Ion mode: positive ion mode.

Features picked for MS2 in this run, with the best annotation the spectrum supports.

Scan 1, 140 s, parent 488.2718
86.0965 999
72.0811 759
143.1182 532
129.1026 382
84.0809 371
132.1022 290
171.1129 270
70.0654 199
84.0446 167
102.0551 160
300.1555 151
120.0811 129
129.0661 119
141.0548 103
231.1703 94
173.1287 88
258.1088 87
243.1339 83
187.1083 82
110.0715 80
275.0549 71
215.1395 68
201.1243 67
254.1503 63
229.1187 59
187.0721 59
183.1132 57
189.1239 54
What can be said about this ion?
Ion C21H38N5O8+, likely [M+H]+ of C21H37N5O8; structure open.
Fragment ions: 300.1555 = C13H22N3O5+; 258.1088 = C10H16N3O5+; 254.1503 = C12H20N3O3+; 243.1339 = C11H19N2O4+; 231.1703 = C11H23N2O3+; 229.1187 = C10H17N2O4+; 215.1395 = C10H19N2O3+; 201.1243 = C9H17N2O3+; 189.1239 = C8H17N2O3+; 187.1083 = C8H15N2O3+; 187.0721 = C7H11N2O4+; 183.1132 = C9H15N2O2+; 173.1287 = C8H17N2O2+; 171.1129 = C8H15N2O2+; 143.1182 = C7H15N2O+; 141.0548 = C7H9O3+; 132.1022 = C6H14NO2+; 129.1026 = C6H13N2O+; 129.0661 = C5H9N2O2+; 120.0811 = C8H10N+; 110.0715 = C5H8N3+; 102.0551 = C4H8NO2+; 86.0965 = C5H12N+; 84.0809 = C5H10N+; 84.0446 = C4H6NO+; 72.0811 = C4H10N+; 70.0654 = C4H8N+

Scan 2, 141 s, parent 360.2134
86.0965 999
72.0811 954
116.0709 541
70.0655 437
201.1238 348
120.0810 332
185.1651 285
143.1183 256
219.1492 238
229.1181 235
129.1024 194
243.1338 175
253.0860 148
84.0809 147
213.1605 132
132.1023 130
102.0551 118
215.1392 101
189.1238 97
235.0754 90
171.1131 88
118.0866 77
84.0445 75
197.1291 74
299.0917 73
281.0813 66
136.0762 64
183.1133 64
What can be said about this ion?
Ion C16H30N3O6+, likely [M+H]+ of C16H29N3O6; structure open.
Fragment ions: 243.1338 = C11H19N2O4+; 229.1181 = C10H17N2O4+; 219.1492 = C13H19N2O+; 215.1392 = C10H19N2O3+; 213.1605 = C11H21N2O2+; 201.1238 = C9H17N2O3+; 197.1291 = C10H17N2O2+; 189.1238 = C8H17N2O3+; 185.1651 = C10H21N2O+; 183.1133 = C9H15N2O2+; 171.1131 = C8H15N2O2+; 143.1183 = C7H15N2O+; 136.0762 = C8H10NO+; 132.1023 = C6H14NO2+; 129.1024 = C6H13N2O+; 120.0810 = C8H10N+; 118.0866 = C5H12NO2+; 116.0709 = C5H10NO2+; 102.0551 = C4H8NO2+; 86.0965 = C5H12N+; 84.0809 = C5H10N+; 84.0445 = C4H6NO+; 72.0811 = C4H10N+; 70.0655 = C4H8N+

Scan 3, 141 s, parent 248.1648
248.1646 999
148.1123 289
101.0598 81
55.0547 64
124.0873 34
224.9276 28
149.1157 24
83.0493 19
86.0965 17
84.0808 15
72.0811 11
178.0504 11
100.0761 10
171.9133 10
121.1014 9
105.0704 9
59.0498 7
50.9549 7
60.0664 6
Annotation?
Composition C15H22NO2+; not identified further.
Fragment ions: 248.1646 = precursor; 148.1123 = C10H14N+; 101.0598 = C5H9O2+; 86.0965 = C5H12N+; 84.0808 = C5H10N+; 83.0493 = C5H7O+; 55.0547 = C4H7+

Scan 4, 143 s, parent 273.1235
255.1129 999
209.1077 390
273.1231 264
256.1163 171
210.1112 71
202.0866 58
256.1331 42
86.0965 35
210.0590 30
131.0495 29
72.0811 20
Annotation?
Ion C15H17N2O3+, likely [M+H]+ of C15H16N2O3; structure open.
Fragment ions: 273.1231 = precursor; 255.1129 = C15H15N2O2+ (H2O lost); 209.1077 = C14H13N2+ (CH2O2 + H2O lost); 202.0866 = C12H12NO2+ (C3H5NO lost)

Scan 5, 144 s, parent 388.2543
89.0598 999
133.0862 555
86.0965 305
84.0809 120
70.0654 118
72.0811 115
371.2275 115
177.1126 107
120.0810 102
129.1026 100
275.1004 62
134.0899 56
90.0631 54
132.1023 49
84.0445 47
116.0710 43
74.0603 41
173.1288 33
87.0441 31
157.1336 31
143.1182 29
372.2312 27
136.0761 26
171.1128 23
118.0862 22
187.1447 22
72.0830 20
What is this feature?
Composition C16H38NO9+; not identified further. Likely class: Organooxygen compounds.
Fragment ions: 371.2275 = C16H35O9+ (NH3 lost); 177.1126 = C8H17O4+; 133.0862 = C6H13O3+; 89.0598 = C4H9O2+

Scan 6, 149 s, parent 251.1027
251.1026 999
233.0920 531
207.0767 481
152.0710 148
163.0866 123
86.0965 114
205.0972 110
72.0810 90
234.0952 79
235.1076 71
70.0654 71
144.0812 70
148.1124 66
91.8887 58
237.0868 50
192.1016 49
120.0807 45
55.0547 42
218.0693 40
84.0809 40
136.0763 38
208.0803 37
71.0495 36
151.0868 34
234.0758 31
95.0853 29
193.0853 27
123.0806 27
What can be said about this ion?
Composition C12H15N2O4+; not identified further.
Fragment ions: 251.1026 = precursor; 237.0868 = C11H13N2O4+ (CH2 lost); 234.0758 = C12H12NO4+ (NH3 lost); 233.0920 = C12H13N2O3+ (H2O lost); 207.0767 = C10H11N2O3+ (C2H4O lost); 205.0972 = C11H13N2O2+ (CH2O2 lost); 193.0853 = C11H13O3+ (CH2N2O lost); 192.1016 = C11H14NO2+ (CHNO2 lost); 163.0866 = C9H11N2O+ (C3H4O3 lost); 152.0710 = C8H10NO2+ (C4H5NO2 lost); 151.0868 = C8H11N2O+; 148.1124 = C10H14N+; 144.0812 = C10H10N+; 136.0763 = C8H10NO+; 123.0806 = C8H11O+; 120.0807 = C8H10N+; 95.0853 = C7H11+; 84.0809 = C5H10N+; 72.0810 = C4H10N+; 71.0495 = C4H7O+; 70.0654 = C4H8N+; 55.0547 = C4H7+

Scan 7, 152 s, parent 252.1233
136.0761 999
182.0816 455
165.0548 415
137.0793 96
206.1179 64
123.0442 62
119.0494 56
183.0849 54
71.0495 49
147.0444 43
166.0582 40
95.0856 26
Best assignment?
[M+H]+, C13H17NO4, CCCC(=O)NC(Cc1ccc(O)cc1)C(=O)O, Tyr-C4:0 [level 2] Stereochemistry is not determined.
Fragment ions: 206.1179 = C12H16NO2+ (CH2O2 lost); 182.0816 = C9H12NO3+ from *NC(Cc1ccc(O)cc1)C(=O)O; 165.0548 = C9H9O3+ from *C(Cc1ccc(O)cc1)C(=O)O; 147.0444 = C9H7O2+; 136.0761 = C8H10NO+ tyrosine immonium; 123.0442 = C7H7O2+; 119.0494 = C8H7O+; 71.0495 = C4H7O+ from *C(=O)CCC

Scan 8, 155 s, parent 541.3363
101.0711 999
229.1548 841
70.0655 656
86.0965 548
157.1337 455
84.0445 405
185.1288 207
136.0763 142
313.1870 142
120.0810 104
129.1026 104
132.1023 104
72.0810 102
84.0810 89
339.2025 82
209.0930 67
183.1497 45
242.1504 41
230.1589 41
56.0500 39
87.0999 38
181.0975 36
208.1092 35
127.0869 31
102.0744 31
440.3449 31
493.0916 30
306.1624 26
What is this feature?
Ion C25H45N6O7+, likely [M+H]+ of C25H44N6O7; structure open.
Fragment ions: 339.2025 = C16H27N4O4+; 313.1870 = C14H25N4O4+; 242.1504 = C11H20N3O3+; 229.1548 = C11H21N2O3+; 209.0930 = C10H13N2O3+; 185.1288 = C9H17N2O2+; 183.1497 = C10H19N2O+; 157.1337 = C8H17N2O+; 136.0763 = C8H10NO+; 132.1023 = C6H14NO2+; 129.1026 = C6H13N2O+; 120.0810 = C8H10N+; 101.0711 = C4H9N2O+; 86.0965 = C5H12N+; 84.0810 = C5H10N+; 84.0445 = C4H6NO+; 72.0810 = C4H10N+; 70.0655 = C4H8N+

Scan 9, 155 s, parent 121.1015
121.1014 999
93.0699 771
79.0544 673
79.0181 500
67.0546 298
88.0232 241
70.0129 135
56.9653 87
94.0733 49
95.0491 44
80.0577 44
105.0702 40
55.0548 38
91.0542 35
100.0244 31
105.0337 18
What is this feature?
Composition C9H13+; not identified further.
Fragment ions: 121.1014 = precursor; 105.0702 = C8H9+ (CH4 lost); 93.0699 = C7H9+ (C2H4 lost); 91.0542 = C7H7+ (C2H6 lost); 79.0544 = C6H7+ (C3H6 lost); 67.0546 = C5H7+ (C4H6 lost); 55.0548 = C4H7+ (C5H6 lost)

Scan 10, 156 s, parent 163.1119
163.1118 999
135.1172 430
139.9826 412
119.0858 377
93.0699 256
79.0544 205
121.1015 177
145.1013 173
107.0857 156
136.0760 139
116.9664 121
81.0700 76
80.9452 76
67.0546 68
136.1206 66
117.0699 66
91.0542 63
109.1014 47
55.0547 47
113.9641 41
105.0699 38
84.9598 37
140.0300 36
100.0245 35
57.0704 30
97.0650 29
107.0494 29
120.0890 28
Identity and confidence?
Composition C11H15O+; not identified further.
Fragment ions: 163.1118 = precursor; 145.1013 = C11H13+ (H2O lost); 135.1172 = C10H15+ (CO lost); 121.1015 = C9H13+ (C2H2O lost); 119.0858 = C9H11+ (C2H4O lost); 117.0699 = C9H9+ (C2H6O lost); 109.1014 = C8H13+ (C3H2O lost); 107.0857 = C8H11+ (C3H4O lost); 107.0494 = C7H7O+ (C4H8 lost); 105.0699 = C8H9+ (C3H6O lost); 97.0650 = C6H9O+ (C5H6 lost); 93.0699 = C7H9+ (C4H6O lost); 91.0542 = C7H7+ (C4H8O lost); 81.0700 = C6H9+ (C5H6O lost); 79.0544 = C6H7+ (C5H8O lost); 67.0546 = C5H7+ (C6H8O lost); 57.0704 = C4H9+; 55.0547 = C4H7+

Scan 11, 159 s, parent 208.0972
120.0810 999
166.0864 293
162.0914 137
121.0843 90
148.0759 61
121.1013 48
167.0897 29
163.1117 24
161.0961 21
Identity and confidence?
[M+H]+ of N-acetylphenylalanine (C11H13NO3); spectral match. CC(=O)NC(Cc1ccccc1)C(=O)O.
Fragment ions: 166.0864 = C9H12NO2+ (C2H2O lost); 162.0914 = C10H12NO+ (CH2O2 lost); 120.0810 = C8H10N+ phenylalanine immonium

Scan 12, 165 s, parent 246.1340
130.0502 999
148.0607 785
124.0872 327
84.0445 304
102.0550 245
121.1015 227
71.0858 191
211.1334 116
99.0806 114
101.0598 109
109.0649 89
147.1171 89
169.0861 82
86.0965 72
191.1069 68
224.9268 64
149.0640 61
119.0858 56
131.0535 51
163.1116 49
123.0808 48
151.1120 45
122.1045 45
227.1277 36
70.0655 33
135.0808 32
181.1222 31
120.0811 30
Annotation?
Ion C11H20NO5+, likely [M+H]+ of C11H19NO5; structure open.
Fragment ions: 169.0861 = C9H13O3+ (C2H7NO2 lost); 151.1120 = C10H15O+ (CH5NO4 lost); 148.0607 = C5H10NO4+ (C6H10O lost); 130.0502 = C5H8NO3+; 123.0808 = C8H11O+; 121.1015 = C9H13+; 119.0858 = C9H11+; 109.0649 = C7H9O+; 102.0550 = C4H8NO2+; 101.0598 = C5H9O2+; 99.0806 = C6H11O+; 86.0965 = C5H12N+; 84.0445 = C4H6NO+; 71.0858 = C5H11+
Structure candidates for C11H19NO5 [M+H]+, most likely first: Glu-C6:0, CCCCCC(=O)NC(CCC(=O)O)C(=O)O (30%); 2-(3-methylpentanoylamino)pentanedioic acid, CCC(C)CC(=O)NC(CCC(=O)O)C(=O)O (4%); none of these (66%)

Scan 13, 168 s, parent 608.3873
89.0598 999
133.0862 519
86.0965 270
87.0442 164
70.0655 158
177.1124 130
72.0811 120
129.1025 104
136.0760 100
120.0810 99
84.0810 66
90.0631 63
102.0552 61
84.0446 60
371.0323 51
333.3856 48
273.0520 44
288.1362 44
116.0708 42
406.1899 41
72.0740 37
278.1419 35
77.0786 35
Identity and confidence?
Composition C26H58NO14+; not identified further. Likely class: Organooxygen compounds.
Fragment ions: 177.1124 = C8H17O4+; 133.0862 = C6H13O3+; 89.0598 = C4H9O2+; 87.0442 = C4H7O2+

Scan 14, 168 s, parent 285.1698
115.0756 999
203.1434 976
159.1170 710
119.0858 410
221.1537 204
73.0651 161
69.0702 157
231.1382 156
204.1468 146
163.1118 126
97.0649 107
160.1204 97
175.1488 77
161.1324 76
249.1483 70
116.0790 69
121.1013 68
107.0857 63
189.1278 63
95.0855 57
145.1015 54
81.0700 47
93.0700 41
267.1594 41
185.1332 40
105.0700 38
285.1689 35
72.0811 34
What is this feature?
Composition C15H25O5+; not identified further.
Fragment ions: 285.1689 = precursor; 267.1594 = C15H23O4+ (H2O lost); 249.1483 = C15H21O3+ (2 H2O lost); 231.1382 = C15H19O2+ (3 H2O lost); 221.1537 = C14H21O2+ (CH2O2 + H2O lost); 203.1434 = C14H19O+ (CH6O4 lost); 189.1278 = C13H17O+ (C2H8O4 lost); 185.1332 = C14H17+; 175.1488 = C13H19+; 163.1118 = C11H15O+; 161.1324 = C12H17+; 159.1170 = C12H15+; 145.1015 = C11H13+; 121.1013 = C9H13+; 119.0858 = C9H11+; 115.0756 = C6H11O2+; 107.0857 = C8H11+; 97.0649 = C6H9O+; 95.0855 = C7H11+; 93.0700 = C7H9+; 81.0700 = C6H9+; 73.0651 = C4H9O+; 69.0702 = C5H9+

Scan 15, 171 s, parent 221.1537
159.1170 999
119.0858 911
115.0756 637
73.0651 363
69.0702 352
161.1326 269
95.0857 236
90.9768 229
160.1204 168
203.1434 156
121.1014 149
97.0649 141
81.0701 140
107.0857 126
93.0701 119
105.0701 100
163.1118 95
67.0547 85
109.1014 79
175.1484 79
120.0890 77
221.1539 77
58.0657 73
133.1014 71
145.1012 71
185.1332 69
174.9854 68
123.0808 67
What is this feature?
Composition C14H21O2+; not identified further.
Fragment ions: 221.1539 = precursor; 203.1434 = C14H19O+ (H2O lost); 185.1332 = C14H17+ (2 H2O lost); 175.1484 = C13H19+ (CH2O2 lost); 163.1118 = C11H15O+ (C3H6O lost); 161.1326 = C12H17+ (C2H4O2 lost); 159.1170 = C12H15+ (C2H6O2 lost); 145.1012 = C11H13+ (C3H8O2 lost); 133.1014 = C10H13+ (C4H8O2 lost); 123.0808 = C8H11O+ (C6H10O lost); 121.1014 = C9H13+; 119.0858 = C9H11+; 115.0756 = C6H11O2+; 109.1014 = C8H13+; 107.0857 = C8H11+; 105.0701 = C8H9+; 97.0649 = C6H9O+; 95.0857 = C7H11+; 93.0701 = C7H9+; 81.0701 = C6H9+; 73.0651 = C4H9O+; 69.0702 = C5H9+; 67.0547 = C5H7+

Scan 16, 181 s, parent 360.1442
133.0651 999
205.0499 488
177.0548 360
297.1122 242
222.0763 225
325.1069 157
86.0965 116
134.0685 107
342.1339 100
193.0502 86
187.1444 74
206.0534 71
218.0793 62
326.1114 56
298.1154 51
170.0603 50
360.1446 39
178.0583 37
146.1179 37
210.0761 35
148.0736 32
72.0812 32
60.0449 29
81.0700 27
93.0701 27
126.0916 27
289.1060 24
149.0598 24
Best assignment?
Composition C19H22NO6+; not identified further.
Fragment ions: 360.1446 = precursor; 342.1339 = C19H20NO5+ (H2O lost); 325.1069 = C19H17O5+ (H2O + NH3 lost); 297.1122 = C18H17O4+ (CH5NO2 lost); 222.0763 = C11H12NO4+; 205.0499 = C11H9O4+; 193.0502 = C10H9O4+; 177.0548 = C10H9O3+; 170.0603 = C11H8NO+; 133.0651 = C9H9O+

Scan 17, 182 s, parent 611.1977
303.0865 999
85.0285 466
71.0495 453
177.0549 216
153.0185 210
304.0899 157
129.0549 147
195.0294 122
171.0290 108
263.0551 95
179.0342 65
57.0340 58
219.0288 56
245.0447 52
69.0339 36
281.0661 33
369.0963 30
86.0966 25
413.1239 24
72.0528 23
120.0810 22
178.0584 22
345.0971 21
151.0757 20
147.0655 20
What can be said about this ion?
Neohesperidin, COc1ccc(C2CC(=O)c3c(O)cc(OC4OC(CO)C(O)C(O)C4OC4OC(C)C(O)C(O)C4O)cc3O2)cc1O or a close isomer (C28H34O15, [M+H]+).
Fragment ions: 303.0865 = C16H15O6+; 263.0551 = C13H11O6+; 245.0447 = C13H9O5+; 219.0288 = C11H7O5+; 195.0294 = C9H7O5+; 179.0342 = C9H7O4+; 177.0549 = C10H9O3+; 171.0290 = C7H7O5+; 153.0185 = C7H5O4+; 129.0549 = C6H9O3+; 85.0285 = C4H5O2+; 71.0495 = C4H7O+; 57.0340 = C3H5O+
Structure candidates for C28H34O15 [M+H]+, most likely first: Hesperidin, COc1ccc(C2CC(=O)c3c(O)cc(OC4OC(COC5OC(C)C(O)C(O)C5O)C(O)C(O)C4O)cc3O2)cc1O (30%); Neohesperidin, COc1ccc(C2CC(=O)c3c(O)cc(OC4OC(CO)C(O)C(O)C4OC4OC(C)C(O)C(O)C4O)cc3O2)cc1O (18%); Clematin, COc1cc(C2CC(=O)c3c(O)cc(OC4OC(COC5OC(C)C(O)C(O)C5O)C(O)C(O)C4O)cc3O2)ccc1O (4%); none of these (48%)

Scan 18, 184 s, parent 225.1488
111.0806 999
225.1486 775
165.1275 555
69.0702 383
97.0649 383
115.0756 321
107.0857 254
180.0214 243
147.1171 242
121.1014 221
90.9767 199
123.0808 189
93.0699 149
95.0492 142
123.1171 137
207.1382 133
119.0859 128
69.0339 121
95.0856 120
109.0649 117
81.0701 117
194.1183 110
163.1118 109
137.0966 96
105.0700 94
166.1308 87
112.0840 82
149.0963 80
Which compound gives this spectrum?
Composition C13H21O3+; not identified further.
Fragment ions: 225.1486 = precursor; 207.1382 = C13H19O2+ (H2O lost); 165.1275 = C11H17O+ (C2H4O2 lost); 163.1118 = C11H15O+ (C2H6O2 lost); 149.0963 = C10H13O+ (C3H8O2 lost); 147.1171 = C11H15+ (C2H6O3 lost); 137.0966 = C9H13O+ (C4H8O2 lost); 123.1171 = C9H15+; 123.0808 = C8H11O+; 121.1014 = C9H13+; 119.0859 = C9H11+; 115.0756 = C6H11O2+; 111.0806 = C7H11O+; 109.0649 = C7H9O+; 107.0857 = C8H11+; 105.0700 = C8H9+; 97.0649 = C6H9O+; 95.0856 = C7H11+; 95.0492 = C6H7O+; 93.0699 = C7H9+; 81.0701 = C6H9+; 69.0702 = C5H9+; 69.0339 = C4H5O+

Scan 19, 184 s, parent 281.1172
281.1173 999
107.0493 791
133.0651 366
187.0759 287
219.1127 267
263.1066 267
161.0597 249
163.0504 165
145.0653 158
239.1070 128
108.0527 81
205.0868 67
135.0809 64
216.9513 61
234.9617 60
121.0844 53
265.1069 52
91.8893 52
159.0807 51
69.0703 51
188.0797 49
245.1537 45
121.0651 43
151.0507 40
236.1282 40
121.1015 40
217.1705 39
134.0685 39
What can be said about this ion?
Composition C18H17O3+; not identified further.
Fragment ions: 281.1173 = precursor; 263.1066 = C18H15O2+ (H2O lost); 239.1070 = C16H15O2+ (C2H2O lost); 205.0868 = C12H13O3+ (C6H4 lost); 187.0759 = C12H11O2+ (C6H6O lost); 161.0597 = C10H9O2+; 159.0807 = C11H11O+; 145.0653 = C10H9O+; 135.0809 = C9H11O+; 133.0651 = C9H9O+; 121.0651 = C8H9O+; 107.0493 = C7H7O+; 69.0703 = C5H9+

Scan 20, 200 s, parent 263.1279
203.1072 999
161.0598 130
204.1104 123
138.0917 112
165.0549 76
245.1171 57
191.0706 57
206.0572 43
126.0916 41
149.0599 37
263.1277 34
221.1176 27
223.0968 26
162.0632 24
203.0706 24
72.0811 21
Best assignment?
Composition C15H19O4+; not identified further.
Fragment ions: 263.1277 = precursor; 245.1171 = C15H17O3+ (H2O lost); 203.1072 = C13H15O2+ (C2H4O2 lost); 191.0706 = C11H11O3+ (C4H8O lost); 165.0549 = C9H9O3+ (C6H10O lost); 161.0598 = C10H9O2+

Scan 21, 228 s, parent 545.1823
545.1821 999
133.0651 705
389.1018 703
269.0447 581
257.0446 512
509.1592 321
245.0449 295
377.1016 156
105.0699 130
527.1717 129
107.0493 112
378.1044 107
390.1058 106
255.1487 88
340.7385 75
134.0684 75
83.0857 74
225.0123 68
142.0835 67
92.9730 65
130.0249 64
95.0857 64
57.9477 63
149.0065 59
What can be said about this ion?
Best formula C24H26ClFN8O4 as [M+H]+; not identified further.
Fragment ions: 545.1821 = precursor; 527.1717 = C24H25ClFN8O3+ (H2O lost); 509.1592 = C24H24ClN7O4+•; 389.1018 = C18H18ClN4O4+; 133.0651 = C9H9O+; 130.0249 = C3H4N3O3+; 107.0493 = C7H7O+; 105.0699 = C8H9+; 95.0857 = C7H11+; 83.0857 = C6H11+

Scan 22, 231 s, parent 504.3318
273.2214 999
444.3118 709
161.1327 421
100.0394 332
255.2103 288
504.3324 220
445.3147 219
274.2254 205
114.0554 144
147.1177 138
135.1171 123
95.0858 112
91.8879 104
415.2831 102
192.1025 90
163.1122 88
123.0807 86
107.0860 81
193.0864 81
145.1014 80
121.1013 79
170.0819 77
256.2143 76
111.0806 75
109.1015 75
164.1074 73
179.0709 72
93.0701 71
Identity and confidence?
Ion C29H46NO6+, likely [M+H]+ of C29H45NO6; structure open.
Fragment ions: 504.3324 = precursor; 444.3118 = C27H42NO4+ (C2H4O2 lost); 273.2214 = C19H29O+; 255.2103 = C19H27+; 193.0864 = C11H13O3+; 192.1025 = C11H14NO2+; 179.0709 = C10H11O3+; 170.0819 = C8H12NO3+; 164.1074 = C10H14NO+; 163.1122 = C11H15O+; 161.1327 = C12H17+; 147.1177 = C11H15+; 145.1014 = C11H13+; 135.1171 = C10H15+; 123.0807 = C8H11O+; 121.1013 = C9H13+; 114.0554 = C5H8NO2+; 111.0806 = C7H11O+; 109.1015 = C8H13+; 107.0860 = C8H11+; 100.0394 = C4H6NO2+; 95.0858 = C7H11+; 93.0701 = C7H9+
